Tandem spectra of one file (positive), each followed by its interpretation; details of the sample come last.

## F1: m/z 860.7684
mz:133.0857 int:100
mz:843.6400 int:56
mz:561.4875 int:42 annotation:C36H65O4+
mz:177.1120 int:40
mz:575.5025 int:30 annotation:C37H67O4+
mz:589.5192 int:29 annotation:C38H69O4+
mz:117.0907 int:21 annotation:C6H13O2+
mz:221.1381 int:19
mz:341.3417 int:17 annotation:C22H45O2+
mz:385.3685 int:14 annotation:C24H49O3+
mz:265.1644 int:11 annotation:C12H25O6+
mz:591.3610 int:11
mz:578.5890 int:10 annotation:C38H76NO2+
mz:634.7975 int:9
mz:131.0702 int:9 annotation:C6H11O3+
mz:754.9683 int:9
mz:826.3770 int:9
mz:247.0387 int:9
mz:324.0016 int:9
mz:726.6649 int:8
mz:283.1748 int:8
mz:97.1010 int:8 annotation:C7H13+
mz:171.8965 int:7
mz:95.0855 int:7 annotation:C7H11+
mz:116.9749 int:6
What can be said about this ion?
[M+NH4]+ of TG 51:3, C54H98O6 (rule-based lipid annotation). RT = 755 s CE 35.

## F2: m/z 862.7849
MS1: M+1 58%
mz:563.5032 int:100 annotation:C36H67O4+
mz:575.5033 int:46 annotation:C37H67O4+
mz:591.5348 int:38 annotation:C38H71O4+
mz:603.5347 int:24 annotation:C39H71O4+
mz:589.5190 int:19 annotation:C38H69O4+
mz:95.0855 int:10 annotation:C7H11+
mz:577.5187 int:9 annotation:C37H69O4+
mz:565.5189 int:9 annotation:C36H69O4+
mz:121.1012 int:6 annotation:C9H13+
mz:109.1012 int:5 annotation:C8H13+
mz:135.1169 int:5 annotation:C10H15+
mz:265.2529 int:5 annotation:C18H33O+
mz:97.1012 int:4
mz:549.4879 int:4
mz:123.1169 int:4
mz:339.2901 int:2
mz:111.1168 int:2
What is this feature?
Level 3: TG 51:2 | C54H100O6 | [M+NH4]+. RT = 756 s CE 35.

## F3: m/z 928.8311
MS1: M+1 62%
mz:629.5443 int:100
mz:628.5377 int:54
mz:603.5322 int:45 annotation:C39H71O4+
mz:605.5402 int:41
mz:604.5391 int:38 annotation:C39H72O4+•
mz:627.5347 int:22 annotation:C41H71O4+
mz:95.0853 int:16 annotation:C7H11+
mz:602.5245 int:14 annotation:C39H70O4+•
mz:121.1010 int:13 annotation:C9H13+
mz:578.5237 int:12
mz:654.5541 int:12 annotation:C43H74O4+•
mz:631.5560 int:11
mz:630.5560 int:11 annotation:C41H74O4+•
mz:340.2927 int:10
mz:135.1167 int:10 annotation:C10H15+
mz:243.1451 int:10
mz:109.1010 int:9 annotation:C8H13+
mz:855.6185 int:9
mz:323.9812 int:8
mz:251.0228 int:8
mz:650.8695 int:8
mz:339.2892 int:8 annotation:C21H39O3+
mz:266.2563 int:8
mz:599.5075 int:8
mz:509.8679 int:8
mz:550.5034 int:8
mz:493.2409 int:8
mz:651.6079 int:7 annotation:C45H79O2+
mz:466.9168 int:7
mz:293.3033 int:7
mz:141.0385 int:6 annotation:C3H9O6+
mz:142.9832 int:6
mz:182.8308 int:6
mz:141.9361 int:6
mz:97.1008 int:6 annotation:C7H13+
mz:136.1260 int:6
Best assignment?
Level 3: TG 56:4 | C59H106O6 | [M+NH4]+. RT = 756 s CE 35.

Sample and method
Species: Homo sapiens
MS platform: Obitrap ID-X Tribrid
Study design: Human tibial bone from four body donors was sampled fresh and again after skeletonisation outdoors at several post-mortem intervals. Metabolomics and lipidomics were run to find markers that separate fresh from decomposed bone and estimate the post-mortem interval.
Sample metadata: decomposition stage: Fresh; method: reversed-phase C18, positive ESI, lipidomics; clinical group: deceased body donor; material: tibial bone; time: 2-10 days (fresh, pre-placement)
Study: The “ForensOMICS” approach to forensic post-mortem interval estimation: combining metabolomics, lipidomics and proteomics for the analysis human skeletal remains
